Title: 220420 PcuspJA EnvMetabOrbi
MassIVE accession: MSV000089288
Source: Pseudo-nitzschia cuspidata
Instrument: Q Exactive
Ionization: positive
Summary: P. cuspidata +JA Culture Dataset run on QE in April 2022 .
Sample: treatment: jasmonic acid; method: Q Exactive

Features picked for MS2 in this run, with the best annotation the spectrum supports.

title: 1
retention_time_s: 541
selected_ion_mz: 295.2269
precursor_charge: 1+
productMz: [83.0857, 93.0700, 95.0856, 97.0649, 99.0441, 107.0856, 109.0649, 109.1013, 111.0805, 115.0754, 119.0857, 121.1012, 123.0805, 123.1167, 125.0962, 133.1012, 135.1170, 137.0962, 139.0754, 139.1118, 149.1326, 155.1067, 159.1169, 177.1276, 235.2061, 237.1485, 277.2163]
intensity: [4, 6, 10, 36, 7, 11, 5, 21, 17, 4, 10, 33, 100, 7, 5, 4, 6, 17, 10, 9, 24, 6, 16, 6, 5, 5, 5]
label: ["C6H11+", "C7H9+", "C7H11+", "C6H9O+ loss of C12H22O2", "C5H7O2+ loss of C13H24O", "C8H11+ loss of C10H20O3", "C7H9O+ loss of C11H22O2", "C8H13+ loss of C10H18O3", "C7H11O+ loss of C11H20O2", "C6H11O2+ loss of C12H20O", "C9H11+ loss of C9H20O3", null, null, "C9H15+ loss of C9H16O3", "C8H13O+ loss of C10H18O2", null, "C10H15+ loss of C8H16O3", null, "C8H11O2+ loss of C10H20O", "C9H15O+ loss of C9H16O2", "C11H17+ loss of C7H14O3", "C9H15O2+ loss of C9H16O", "C12H15+ loss of C6H16O3", "C12H17O+ loss of C6H14O2", "C16H27O+ loss of C2H4O2", "C14H21O3+ loss of C4H10", "C18H29O2+ loss of H2O"]
Composition C18H31O3+; not identified further.

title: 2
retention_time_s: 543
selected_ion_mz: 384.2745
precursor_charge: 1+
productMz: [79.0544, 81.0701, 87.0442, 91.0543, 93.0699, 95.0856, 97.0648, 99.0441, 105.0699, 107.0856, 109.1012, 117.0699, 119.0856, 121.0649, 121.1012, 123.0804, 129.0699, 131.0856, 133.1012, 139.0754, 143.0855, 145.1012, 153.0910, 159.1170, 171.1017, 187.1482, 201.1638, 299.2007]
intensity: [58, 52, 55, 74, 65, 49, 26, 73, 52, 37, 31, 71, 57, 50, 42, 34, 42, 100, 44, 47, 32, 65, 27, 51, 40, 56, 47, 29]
label: ["C6H7+", "C6H9+", "C4H7O2+", "C7H7+", "C7H9+", "C7H11+", "C6H9O+", "C5H7O2+", "C8H9+", "C8H11+", "C8H13+", "C9H9+", "C9H11+", "C8H9O+", null, null, "C10H9+", "C10H11+", null, "C8H11O2+", "C11H11+", "C11H13+", "C9H13O2+", "C12H15+", "C9H15O3+", "C14H19+ loss of C7H19NO5", "C15H21+ loss of C6H17NO5", "C20H27O2+ loss of CH11NO3"]
Composition C21H38NO5+; not identified further.

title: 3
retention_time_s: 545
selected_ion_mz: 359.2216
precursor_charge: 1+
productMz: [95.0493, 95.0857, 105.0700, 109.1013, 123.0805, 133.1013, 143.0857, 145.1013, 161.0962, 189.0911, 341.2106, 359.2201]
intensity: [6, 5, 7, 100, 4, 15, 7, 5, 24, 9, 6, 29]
label: ["C6H7O+", "C7H11+", "C8H9+", "C8H13+", null, null, "C11H11+", "C11H13+", "C11H13O+ loss of C11H18O3", "C12H13O2+ loss of C10H18O2", "C22H29O3+ loss of H2O", "precursor"]
Composition C22H31O4+; not identified further.

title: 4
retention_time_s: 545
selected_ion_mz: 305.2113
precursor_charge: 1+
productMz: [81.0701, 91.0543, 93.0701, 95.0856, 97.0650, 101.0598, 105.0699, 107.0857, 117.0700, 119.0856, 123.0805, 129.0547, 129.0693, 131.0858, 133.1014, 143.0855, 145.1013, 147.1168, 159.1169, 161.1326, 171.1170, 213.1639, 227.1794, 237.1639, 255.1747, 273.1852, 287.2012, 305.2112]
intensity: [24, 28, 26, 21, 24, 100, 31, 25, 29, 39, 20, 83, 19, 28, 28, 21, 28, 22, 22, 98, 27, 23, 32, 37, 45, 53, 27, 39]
label: ["C6H9+", "C7H7+", "C7H9+", "C7H11+", "C6H9O+", "C5H9O2+", "C8H9+", "C8H11+ loss of C11H18O3", "C9H9+ loss of C10H20O3", "C9H11+ loss of C10H18O3", null, "C6H9O3+ loss of C13H20", "C10H9+ loss of C9H20O3", "C10H11+ loss of C9H18O3", null, "C11H11+ loss of C8H18O3", "C11H13+ loss of C8H16O3", "C11H15+ loss of C8H14O3", "C12H15+ loss of C7H14O3", "C12H17+ loss of C7H12O3", "C13H15+ loss of C6H14O3", "C16H21+ loss of C3H8O3", "C17H23+ loss of C2H6O3", "C18H21+ loss of CH8O3", "C18H23O+ loss of CH6O2", "C18H25O2+ loss of CH4O", "C19H27O2+ loss of H2O", "precursor"]
Composition C19H29O3+; not identified further.

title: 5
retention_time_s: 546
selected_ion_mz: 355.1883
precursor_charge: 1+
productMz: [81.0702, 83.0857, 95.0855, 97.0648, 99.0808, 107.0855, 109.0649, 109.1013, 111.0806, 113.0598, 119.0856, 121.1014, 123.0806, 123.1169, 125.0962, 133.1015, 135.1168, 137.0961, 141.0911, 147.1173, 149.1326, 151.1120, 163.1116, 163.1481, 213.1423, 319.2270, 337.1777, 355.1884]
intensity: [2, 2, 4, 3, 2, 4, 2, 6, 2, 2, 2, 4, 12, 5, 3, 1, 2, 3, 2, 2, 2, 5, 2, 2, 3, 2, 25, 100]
label: ["C6H9+", "C6H11+", "C7H11+", "C6H9O+", "C6H11O+", "C8H11+", "C7H9O+", "C8H13+", "C7H11O+", "C6H9O2+", "C9H11+", null, null, "C9H15+", "C8H13O+", null, "C10H15+", null, "C8H13O2+", "C11H15+", "C11H17+", "C10H15O+", "C11H15O+ loss of C9H13NaO3", "C12H19+ loss of C8H9NaO4", null, null, "C20H26NaO3+ loss of H2O", "precursor"]
Ion C20H28NaO4+, likely [M+Na]+ of C20H28O4; structure open.

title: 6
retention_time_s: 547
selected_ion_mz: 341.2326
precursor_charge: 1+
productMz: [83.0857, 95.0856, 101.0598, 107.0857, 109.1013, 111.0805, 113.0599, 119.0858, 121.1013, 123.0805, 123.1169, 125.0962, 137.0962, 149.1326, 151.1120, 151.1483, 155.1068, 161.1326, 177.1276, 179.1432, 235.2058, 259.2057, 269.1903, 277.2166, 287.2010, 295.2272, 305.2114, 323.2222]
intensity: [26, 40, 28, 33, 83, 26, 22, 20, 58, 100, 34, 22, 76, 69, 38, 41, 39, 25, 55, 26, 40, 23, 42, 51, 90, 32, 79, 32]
label: ["C6H11+", "C7H11+", "C5H9O2+", "C8H11+", "C8H13+", "C7H11O+", "C6H9O2+", "C9H11+", null, null, "C9H15+", "C8H13O+", null, "C11H17+ loss of C8H16O5", "C10H15O+ loss of C9H18O4", "C11H19+ loss of C8H14O5", "C9H15O2+ loss of C10H18O3", "C12H17+ loss of C7H16O5", "C12H17O+ loss of C7H16O4", "C12H19O+ loss of C7H14O4", "C16H27O+ loss of C3H6O4", "C18H27O+ loss of CH6O4", "C19H25O+ loss of H8O4", "C18H29O2+ loss of CH2O2 + H2O", "C19H27O2+ loss of 3 H2O", "C18H31O3+ loss of CH2O2", "C19H29O3+ loss of 2 H2O", "C19H31O4+ loss of H2O"]
Composition C19H33O5+; not identified further.

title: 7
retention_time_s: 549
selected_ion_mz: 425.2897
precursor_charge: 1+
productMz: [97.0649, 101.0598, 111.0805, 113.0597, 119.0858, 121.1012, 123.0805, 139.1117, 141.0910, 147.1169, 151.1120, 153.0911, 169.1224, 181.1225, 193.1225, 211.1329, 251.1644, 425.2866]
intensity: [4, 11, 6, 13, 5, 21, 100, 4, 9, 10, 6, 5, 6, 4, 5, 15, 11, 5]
label: ["C6H9O+", "C5H9O2+", "C7H11O+", "C6H9O2+", "C9H11+", null, null, "C9H15O+", "C8H13O2+", "C11H15+", "C10H15O+", "C9H13O2+", "C10H17O2+", "C11H17O2+", "C12H17O2+", "C12H19O3+", "C15H23O3+ loss of C9H18O3", "precursor"]
Composition C24H41O6+; not identified further.

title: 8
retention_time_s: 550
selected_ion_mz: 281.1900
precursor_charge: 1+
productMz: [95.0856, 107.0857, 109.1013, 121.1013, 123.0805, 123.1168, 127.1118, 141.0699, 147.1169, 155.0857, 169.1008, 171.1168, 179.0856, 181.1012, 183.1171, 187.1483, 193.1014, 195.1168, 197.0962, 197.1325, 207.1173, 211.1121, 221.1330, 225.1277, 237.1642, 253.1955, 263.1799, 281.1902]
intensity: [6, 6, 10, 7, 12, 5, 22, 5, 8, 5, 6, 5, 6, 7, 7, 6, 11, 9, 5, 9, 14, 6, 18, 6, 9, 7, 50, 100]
label: ["C7H11+ loss of C13H14O", "C8H11+ loss of C12H14O", "C8H13+ loss of C12H12O", null, null, "C9H15+ loss of C11H10O", "C8H15O+ loss of C12H10", "C11H9+ loss of C9H16O", "C11H15+ loss of C9H10O", "C12H11+ loss of C8H14O", "C13H13+ loss of C7H12O", "C13H15+ loss of C7H10O", "C14H11+ loss of C6H14O", "C14H13+ loss of C6H12O", "C14H15+ loss of C6H10O", "C14H19+ loss of C6H6O", "C15H13+ loss of C5H12O", "C15H15+ loss of C5H10O", "C14H13O+ loss of C6H12", "C15H17+ loss of C5H8O", "C16H15+ loss of C4H10O", "C15H15O+ loss of C5H10", "C17H17+ loss of C3H8O", "C16H17O+ loss of C4H8", "C18H21+ loss of C2H4O", "C19H25+ loss of CO", "C20H23+ loss of H2O", "precursor"]
Composition C20H25O+; not identified further.

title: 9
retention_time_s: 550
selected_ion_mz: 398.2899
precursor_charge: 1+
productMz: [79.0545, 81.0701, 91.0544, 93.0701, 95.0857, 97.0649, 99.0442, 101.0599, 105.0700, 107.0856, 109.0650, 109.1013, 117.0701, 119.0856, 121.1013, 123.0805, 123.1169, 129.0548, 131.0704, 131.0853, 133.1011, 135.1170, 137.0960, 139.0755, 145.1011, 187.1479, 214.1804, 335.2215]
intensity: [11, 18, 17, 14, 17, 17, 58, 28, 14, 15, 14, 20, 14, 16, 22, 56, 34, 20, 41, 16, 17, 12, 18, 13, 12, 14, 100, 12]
label: ["C6H7+", "C6H9+", "C7H7+", "C7H9+", "C7H11+", "C6H9O+", "C5H7O2+", "C5H9O2+", "C8H9+", "C8H11+", "C7H9O+", "C8H13+", "C9H9+", "C9H11+", null, null, "C9H15+", "C6H9O3+", "C6H11O3+", "C10H11+", null, "C10H15+", null, "C8H11O2+", "C11H13+", "C14H19+", "C12H24NO2+ loss of C10H16O3", "C20H31O4+ loss of C2H9NO"]
Composition C22H40NO5+; not identified further.

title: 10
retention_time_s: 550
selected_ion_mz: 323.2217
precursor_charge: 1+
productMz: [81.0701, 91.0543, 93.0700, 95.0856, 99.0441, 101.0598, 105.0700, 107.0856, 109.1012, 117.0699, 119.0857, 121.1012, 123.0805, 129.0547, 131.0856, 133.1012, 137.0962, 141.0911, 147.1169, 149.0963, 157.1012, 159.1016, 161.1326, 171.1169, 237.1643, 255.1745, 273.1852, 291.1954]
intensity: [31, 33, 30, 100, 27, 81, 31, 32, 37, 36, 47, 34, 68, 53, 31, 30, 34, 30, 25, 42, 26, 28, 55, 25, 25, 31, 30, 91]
label: ["C6H9+", "C7H7+", "C7H9+", "C7H11+", "C5H7O2+", "C5H9O2+", "C8H9+", "C8H11+", "C8H13+", "C9H9+", "C9H11+", null, null, "C6H9O3+ loss of C13H22O", "C10H11+ loss of C9H20O4", null, null, "C8H13O2+ loss of C11H18O2", "C11H15+ loss of C8H16O4", "C10H13O+ loss of C9H18O3", "C12H13+ loss of C7H18O4", "C8H15O3+ loss of C11H16O", "C12H17+ loss of C7H14O4", "C13H15+ loss of C6H16O4", "C18H21+ loss of CH10O4", "C18H23O+ loss of CH8O3", "C18H25O2+ loss of CH6O2", "C18H27O3+ loss of CH4O"]
Composition C19H31O4+; not identified further.

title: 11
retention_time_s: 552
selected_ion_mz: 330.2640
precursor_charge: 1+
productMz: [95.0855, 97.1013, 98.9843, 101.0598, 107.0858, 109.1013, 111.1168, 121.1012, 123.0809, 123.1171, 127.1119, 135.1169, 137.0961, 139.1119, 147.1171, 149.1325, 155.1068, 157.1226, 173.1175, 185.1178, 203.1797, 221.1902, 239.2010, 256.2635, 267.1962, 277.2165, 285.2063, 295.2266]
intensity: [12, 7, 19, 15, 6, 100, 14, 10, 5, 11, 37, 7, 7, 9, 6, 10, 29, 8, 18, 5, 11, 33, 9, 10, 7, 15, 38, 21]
label: ["C7H11+", "C7H13+", null, "C5H9O2+", "C8H11+", "C8H13+", "C8H15+", null, null, "C9H15+", "C8H15O+", "C10H15+ loss of C8H21NO4", null, "C9H15O+ loss of C9H21NO3", "C11H15+ loss of C7H21NO4", "C11H17+ loss of C7H19NO4", "C9H15O2+ loss of C9H21NO2", "C9H17O2+ loss of C9H19NO2", "C9H17O3+ loss of C9H19NO", "C10H17O3+ loss of C8H19NO", "C15H23+ loss of C3H13NO4", "C15H25O+ loss of C3H11NO3", "C15H27O2+ loss of C3H9NO2", "C16H34NO+ loss of C2H2O3", "C16H27O3+ loss of C2H9NO", "C18H29O2+ loss of 2 H2O + NH3", "C16H29O4+ loss of C2H7N", "C18H31O3+ loss of H2O + NH3"]
Ion C18H36NO4+, likely [M+NH4]+ of C18H32O4; structure open.

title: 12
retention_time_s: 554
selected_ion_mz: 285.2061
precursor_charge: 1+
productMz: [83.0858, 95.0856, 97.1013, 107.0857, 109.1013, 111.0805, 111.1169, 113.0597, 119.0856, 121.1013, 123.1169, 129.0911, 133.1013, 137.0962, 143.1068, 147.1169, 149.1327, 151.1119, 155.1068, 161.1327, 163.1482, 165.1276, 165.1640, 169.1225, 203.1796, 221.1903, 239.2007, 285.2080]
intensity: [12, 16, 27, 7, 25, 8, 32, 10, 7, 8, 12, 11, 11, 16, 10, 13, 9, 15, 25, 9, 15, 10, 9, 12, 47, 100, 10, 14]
label: ["C6H11+", "C7H11+ loss of C9H18O4", "C7H13+ loss of C9H16O4", "C8H11+ loss of C8H18O4", "C8H13+ loss of C8H16O4", "C7H11O+ loss of C9H18O3", "C8H15+ loss of C8H14O4", "C6H9O2+ loss of C10H20O2", "C9H11+ loss of C7H18O4", null, "C9H15+ loss of C7H14O4", "C7H13O2+ loss of C9H16O2", null, null, "C8H15O2+ loss of C8H14O2", "C11H15+ loss of C5H14O4", "C11H17+ loss of C5H12O4", "C10H15O+ loss of C6H14O3", "C9H15O2+ loss of C7H14O2", null, "C12H19+ loss of C4H10O4", "C11H17O+ loss of C5H12O3", "C12H21+ loss of C4H8O4", "C10H17O2+ loss of C6H12O2", "C15H23+ loss of CH6O4", "C15H25O+ loss of CH2O2 + H2O", "C15H27O2+ loss of CH2O2", "precursor"]
Composition C16H29O4+; not identified further.
